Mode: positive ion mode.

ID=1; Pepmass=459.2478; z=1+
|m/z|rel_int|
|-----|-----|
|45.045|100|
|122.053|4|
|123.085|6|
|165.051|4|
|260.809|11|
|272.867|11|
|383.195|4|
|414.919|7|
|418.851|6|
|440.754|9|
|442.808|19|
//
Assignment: Not annotated.

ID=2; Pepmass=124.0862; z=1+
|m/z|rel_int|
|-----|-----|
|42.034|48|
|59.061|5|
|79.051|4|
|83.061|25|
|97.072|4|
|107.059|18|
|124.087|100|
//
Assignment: The ion is C6H10N3+.
Peaks:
124.087: C6H10N3+ precursor
107.059: C6H7N2+ (NH3 lost)
83.061: C4H7N2+ (C2H3N lost)
59.061: C2H7N2+ (C4H3N lost)
42.034: C2H4N+ (C4H6N2 lost)

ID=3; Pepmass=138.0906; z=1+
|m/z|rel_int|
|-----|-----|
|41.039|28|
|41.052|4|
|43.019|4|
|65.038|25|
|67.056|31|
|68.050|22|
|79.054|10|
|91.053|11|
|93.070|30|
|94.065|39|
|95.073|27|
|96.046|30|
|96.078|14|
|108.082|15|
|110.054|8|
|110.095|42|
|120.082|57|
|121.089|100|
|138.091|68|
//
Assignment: C8H12NO+; most likely C8H11NO as [M+H]+. No structure assigned.
Possible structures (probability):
2,4,6-Trimethylpyridine 1-oxide, Cc1cc(C)[n+]([O-])c(C)c1 as [M+H]+ (25%)
1-hydroxy-2,4,5-trimethylpyridin-1-ium, Cc1cc(C)[n+](O)cc1C as [M]+ (13%)
1-hydroxy-2,3,6-trimethylpyridin-1-ium, Cc1ccc(C)[n+](O)c1C as [M]+ (9%)
1-hydroxy-2,3,4-trimethylpyridin-1-ium, Cc1cc[n+](O)c(C)c1C as [M]+ (7%)
2,3,5-trimethyl-1-oxidopyridin-1-ium, Cc1cc(C)c(C)[n+]([O-])c1 as [M+H]+ (4%)
other (42%)
Peaks:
138.091: C8H12NO+ precursor
120.082: C8H10N+ (H2O lost)
110.095: C7H12N+ (CO lost)
96.046: C5H6NO+ (C3H6 lost)
94.065: C6H8N+ (C2H4O lost)
93.070: C7H9+ (CH3NO lost)
91.053: C7H7+ (CH5NO lost)
79.054: C6H7+ (C2H5NO lost)
68.050: C4H6N+ (C4H6O lost)
67.056: C5H7+ (C3H5NO lost)
65.038: C5H5+ (C3H7NO lost)
41.039: C3H5+ (C5H7NO lost)

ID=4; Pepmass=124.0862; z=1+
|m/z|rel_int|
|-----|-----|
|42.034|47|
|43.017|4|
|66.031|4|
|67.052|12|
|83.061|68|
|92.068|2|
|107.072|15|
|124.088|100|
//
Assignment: The ion is C6H10N3+.
Peaks:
124.088: C6H10N3+ precursor
83.061: C4H7N2+ (C2H3N lost)
67.052: C5H7+ (CH3N3 lost)
42.034: C2H4N+ (C4H6N2 lost)

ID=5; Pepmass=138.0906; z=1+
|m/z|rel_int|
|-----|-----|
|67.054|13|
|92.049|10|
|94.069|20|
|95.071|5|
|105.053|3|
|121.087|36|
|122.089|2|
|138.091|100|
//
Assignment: The ion is C8H12NO+.
Possible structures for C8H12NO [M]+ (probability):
1-hydroxy-2,3,6-trimethylpyridin-1-ium, Cc1ccc(C)[n+](O)c1C (9%)
1-hydroxy-3,4,5-trimethylpyridin-1-ium, Cc1c[n+](O)cc(C)c1C (7%)
1-hydroxy-2,3,4-trimethylpyridin-1-ium, Cc1cc[n+](O)c(C)c1C (5%)
1-hydroxy-2,4,6-trimethylpyridin-1-ium, Cc1cc(C)[n+](O)c(C)c1 (5%)
other (74%)
Peaks:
138.091: C8H12NO+ precursor
92.049: C6H6N+ (C2H6O lost)
67.054: C5H7+ (C3H5NO lost)

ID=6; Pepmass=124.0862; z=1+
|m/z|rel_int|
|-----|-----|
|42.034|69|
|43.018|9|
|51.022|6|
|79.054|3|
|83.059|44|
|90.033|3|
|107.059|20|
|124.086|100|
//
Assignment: The ion is C6H10N3+.
Peaks:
124.086: C6H10N3+ precursor
107.059: C6H7N2+ (NH3 lost)
83.059: C4H7N2+ (C2H3N lost)
51.022: C4H3+ (C2H7N3 lost)
42.034: C2H4N+ (C4H6N2 lost)

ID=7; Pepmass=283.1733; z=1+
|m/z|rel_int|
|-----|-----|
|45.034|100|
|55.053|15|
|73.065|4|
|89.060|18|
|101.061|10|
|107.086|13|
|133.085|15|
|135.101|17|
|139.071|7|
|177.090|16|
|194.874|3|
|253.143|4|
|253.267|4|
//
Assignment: Hexaethylene glycol, OCCOCCOCCOCCOCCOCCO; C12H26O7, [M+H]+. No standard was run.
Possible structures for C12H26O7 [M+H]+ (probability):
Hexaethylene glycol, OCCOCCOCCOCCOCCOCCO (91%)
other (9%)
Peaks:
135.101: C6H15O3+ (C6H12O4 lost)
133.085: C6H13O3+ (C6H14O4 lost)
107.086: C8H11+ (C4H16O7 lost)
101.061: C5H9O2+ (C7H18O5 lost)
89.060: C4H9O2+ (C8H18O5 lost)
55.053: C4H7+
45.034: C2H5O+

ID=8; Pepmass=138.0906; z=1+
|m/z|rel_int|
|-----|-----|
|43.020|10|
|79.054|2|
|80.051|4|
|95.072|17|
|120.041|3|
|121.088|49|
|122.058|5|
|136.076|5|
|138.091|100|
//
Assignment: The ion is C8H12NO+.
Possible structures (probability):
2,4,6-Trimethylpyridine 1-oxide, Cc1cc(C)[n+]([O-])c(C)c1 as [M+H]+ (17%)
1-hydroxy-3,4,5-trimethylpyridin-1-ium, Cc1c[n+](O)cc(C)c1C as [M]+ (9%)
1-hydroxy-2,3,4-trimethylpyridin-1-ium, Cc1cc[n+](O)c(C)c1C as [M]+ (9%)
1-hydroxy-2,3,6-trimethylpyridin-1-ium, Cc1ccc(C)[n+](O)c1C as [M]+ (8%)
2,4,5-trimethyl-1-oxidopyridin-1-ium, Cc1cc(C)[n+]([O-])cc1C as [M+H]+ (4%)
other (53%)
Peaks:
138.091: C8H12NO+ precursor
79.054: C6H7+ (C2H5NO lost)

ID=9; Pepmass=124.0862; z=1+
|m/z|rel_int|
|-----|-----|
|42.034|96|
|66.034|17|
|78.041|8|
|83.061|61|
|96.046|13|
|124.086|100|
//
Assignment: The ion is C6H10N3+.
Peaks:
124.086: C6H10N3+ precursor
83.061: C4H7N2+ (C2H3N lost)
66.034: C4H4N+ (C2H6N2 lost)
42.034: C2H4N+ (C4H6N2 lost)

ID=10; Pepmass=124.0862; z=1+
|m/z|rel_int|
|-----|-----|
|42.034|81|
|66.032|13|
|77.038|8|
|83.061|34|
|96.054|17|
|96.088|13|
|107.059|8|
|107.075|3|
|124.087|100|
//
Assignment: The ion is C6H10N3+.
Peaks:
124.087: C6H10N3+ precursor
107.059: C6H7N2+ (NH3 lost)
96.054: C4H6N3+ (C2H4 lost)
83.061: C4H7N2+ (C2H3N lost)
66.032: C4H4N+ (C2H6N2 lost)
42.034: C2H4N+ (C4H6N2 lost)

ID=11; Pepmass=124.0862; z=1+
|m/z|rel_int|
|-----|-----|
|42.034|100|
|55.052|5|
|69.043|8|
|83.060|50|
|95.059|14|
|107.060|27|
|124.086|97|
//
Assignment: The ion is C6H10N3+.
Peaks:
124.086: C6H10N3+ precursor
107.060: C6H7N2+ (NH3 lost)
83.060: C4H7N2+ (C2H3N lost)
69.043: C3H5N2+ (C3H5N lost)
42.034: C2H4N+ (C4H6N2 lost)

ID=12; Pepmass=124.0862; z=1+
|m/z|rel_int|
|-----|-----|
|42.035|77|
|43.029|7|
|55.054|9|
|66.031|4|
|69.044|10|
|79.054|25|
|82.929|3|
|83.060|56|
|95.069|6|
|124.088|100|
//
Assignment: The ion is C6H10N3+.
Peaks:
124.088: C6H10N3+ precursor
83.060: C4H7N2+ (C2H3N lost)
69.044: C3H5N2+ (C3H5N lost)
55.054: C4H7+ (C2H3N3 lost)
42.035: C2H4N+ (C4H6N2 lost)

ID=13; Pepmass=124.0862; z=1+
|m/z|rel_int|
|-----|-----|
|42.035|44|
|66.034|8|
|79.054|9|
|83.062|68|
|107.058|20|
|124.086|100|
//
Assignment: The ion is C6H10N3+.
Peaks:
124.086: C6H10N3+ precursor
83.062: C4H7N2+ (C2H3N lost)
66.034: C4H4N+ (C2H6N2 lost)
42.035: C2H4N+ (C4H6N2 lost)

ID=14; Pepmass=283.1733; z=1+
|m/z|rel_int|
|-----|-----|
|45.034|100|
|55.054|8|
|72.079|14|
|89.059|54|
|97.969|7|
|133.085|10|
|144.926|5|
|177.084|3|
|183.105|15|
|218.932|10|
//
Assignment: Hexaethylene glycol, OCCOCCOCCOCCOCCOCCO; C12H26O7, [M+H]+. No standard was run.
Possible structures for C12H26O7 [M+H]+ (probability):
Hexaethylene glycol, OCCOCCOCCOCCOCCOCCO (93%)
other (7%)
Peaks:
133.085: C6H13O3+ (C6H14O4 lost)
89.059: C4H9O2+ (C8H18O5 lost)
55.054: C4H7+
45.034: C2H5O+

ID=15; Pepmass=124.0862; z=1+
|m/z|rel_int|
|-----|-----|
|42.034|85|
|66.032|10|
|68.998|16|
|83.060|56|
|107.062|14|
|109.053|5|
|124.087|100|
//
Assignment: The ion is C6H10N3+.
Peaks:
124.087: C6H10N3+ precursor
83.060: C4H7N2+ (C2H3N lost)
66.032: C4H4N+ (C2H6N2 lost)
42.034: C2H4N+ (C4H6N2 lost)

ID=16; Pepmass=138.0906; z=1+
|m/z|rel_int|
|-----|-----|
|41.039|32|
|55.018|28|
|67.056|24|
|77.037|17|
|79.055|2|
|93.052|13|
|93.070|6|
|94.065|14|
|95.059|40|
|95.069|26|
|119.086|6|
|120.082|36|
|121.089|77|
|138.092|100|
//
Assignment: C8H12NO+; most likely C8H11NO as [M+H]+. No structure assigned.
Possible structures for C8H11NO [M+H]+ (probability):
5-oxa-1-azatricyclo[5.2.1.04,10]dec-7-ene, C1=C2COC3CCN(C1)C23 (11%)
other (89%)
Peaks:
138.092: C8H12NO+ precursor
120.082: C8H10N+ (H2O lost)
94.065: C6H8N+ (C2H4O lost)
93.070: C7H9+ (CH3NO lost)
77.037: C6H5+ (C2H7NO lost)
55.018: C3H3O+ (C5H9N lost)
41.039: C3H5+ (C5H7NO lost)

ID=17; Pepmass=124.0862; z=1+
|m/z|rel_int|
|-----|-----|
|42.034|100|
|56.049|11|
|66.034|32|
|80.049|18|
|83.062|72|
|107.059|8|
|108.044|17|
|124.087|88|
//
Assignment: The ion is C6H10N3+.
Peaks:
124.087: C6H10N3+ precursor
107.059: C6H7N2+ (NH3 lost)
83.062: C4H7N2+ (C2H3N lost)
80.049: C5H6N+ (CH4N2 lost)
66.034: C4H4N+ (C2H6N2 lost)
56.049: C3H6N+ (C3H4N2 lost)
42.034: C2H4N+ (C4H6N2 lost)

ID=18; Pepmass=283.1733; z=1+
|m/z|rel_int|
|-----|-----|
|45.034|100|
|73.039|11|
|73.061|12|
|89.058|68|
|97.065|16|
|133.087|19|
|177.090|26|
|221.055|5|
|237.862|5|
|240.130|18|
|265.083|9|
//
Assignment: Hexaethylene glycol, OCCOCCOCCOCCOCCOCCO; C12H26O7, [M+H]+. No standard was run.
Possible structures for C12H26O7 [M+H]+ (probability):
Hexaethylene glycol, OCCOCCOCCOCCOCCOCCO (93%)
other (7%)
Peaks:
133.087: C6H13O3+ (C6H14O4 lost)
97.065: C6H9O+ (C6H18O6 lost)
89.058: C4H9O2+ (C8H18O5 lost)
45.034: C2H5O+

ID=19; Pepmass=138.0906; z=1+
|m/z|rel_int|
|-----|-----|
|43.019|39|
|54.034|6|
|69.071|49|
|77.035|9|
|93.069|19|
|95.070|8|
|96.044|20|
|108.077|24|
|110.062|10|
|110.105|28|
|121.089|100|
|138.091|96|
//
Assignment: The ion is C8H12NO+.
Possible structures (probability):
1-hydroxy-3,4,5-trimethylpyridin-1-ium, Cc1c[n+](O)cc(C)c1C as [M]+ (24%)
1-hydroxy-2,4,6-trimethylpyridin-1-ium, Cc1cc(C)[n+](O)c(C)c1 as [M]+ (17%)
1-hydroxy-2,3,5-trimethylpyridin-1-ium, Cc1cc(C)c(C)[n+](O)c1 as [M]+ (4%)
2,3,4-trimethyl-1-oxidopyridin-1-ium, Cc1cc[n+]([O-])c(C)c1C as [M+H]+ (3%)
other (52%)
Peaks:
138.091: C8H12NO+ precursor
110.062: C6H8NO+ (C2H4 lost)
96.044: C5H6NO+ (C3H6 lost)
93.069: C7H9+ (CH3NO lost)
69.071: C5H9+ (C3H3NO lost)
54.034: C3H4N+ (C5H8O lost)
43.019: C2H3O+ (C6H9N lost)

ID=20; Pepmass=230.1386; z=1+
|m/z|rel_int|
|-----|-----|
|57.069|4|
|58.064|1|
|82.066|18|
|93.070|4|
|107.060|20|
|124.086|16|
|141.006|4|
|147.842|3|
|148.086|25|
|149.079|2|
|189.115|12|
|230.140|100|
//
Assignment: The ion is C12H16N5+.
Peaks:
230.140: C12H16N5+ precursor
189.115: C10H13N4+ (C2H3N lost)
148.086: C8H10N3+ (C4H6N2 lost)
124.086: C6H10N3+ (C6H6N2 lost)
107.060: C6H7N2+ (C6H9N3 lost)
93.070: C7H9+ (C5H7N5 lost)
82.066: C5H8N+ (C7H8N4 lost)
58.064: C3H8N+ (C9H8N4 lost)
57.069: C4H9+ (C8H7N5 lost)

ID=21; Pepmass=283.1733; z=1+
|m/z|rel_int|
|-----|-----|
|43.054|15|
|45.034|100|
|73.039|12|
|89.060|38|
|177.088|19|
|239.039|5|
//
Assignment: Hexaethylene glycol, OCCOCCOCCOCCOCCOCCO; C12H26O7, [M+H]+. No standard was run.
Possible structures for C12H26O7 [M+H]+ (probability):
Hexaethylene glycol, OCCOCCOCCOCCOCCOCCO (94%)
other (6%)
Peaks:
89.060: C4H9O2+ (C8H18O5 lost)
45.034: C2H5O+
43.054: C3H7+

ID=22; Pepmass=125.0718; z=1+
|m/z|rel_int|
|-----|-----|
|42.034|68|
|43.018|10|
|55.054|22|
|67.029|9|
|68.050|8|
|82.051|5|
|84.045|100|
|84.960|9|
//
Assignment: The ion is C6H9N2O+.
Peaks:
84.045: C4H6NO+ (C2H3N lost)
68.050: C4H6N+ (C2H3NO lost)
67.029: C3H3N2+ (C3H6O lost)
55.054: C4H7+ (C2H2N2O lost)
43.018: C2H3O+ (C4H6N2 lost)
42.034: C2H4N+ (C4H5NO lost)

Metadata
Organism: Homo sapiens
MS platform: 6545 Q-TOF LC/MS
Study: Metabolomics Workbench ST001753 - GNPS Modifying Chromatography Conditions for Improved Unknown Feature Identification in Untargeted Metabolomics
Keywords: GNPS
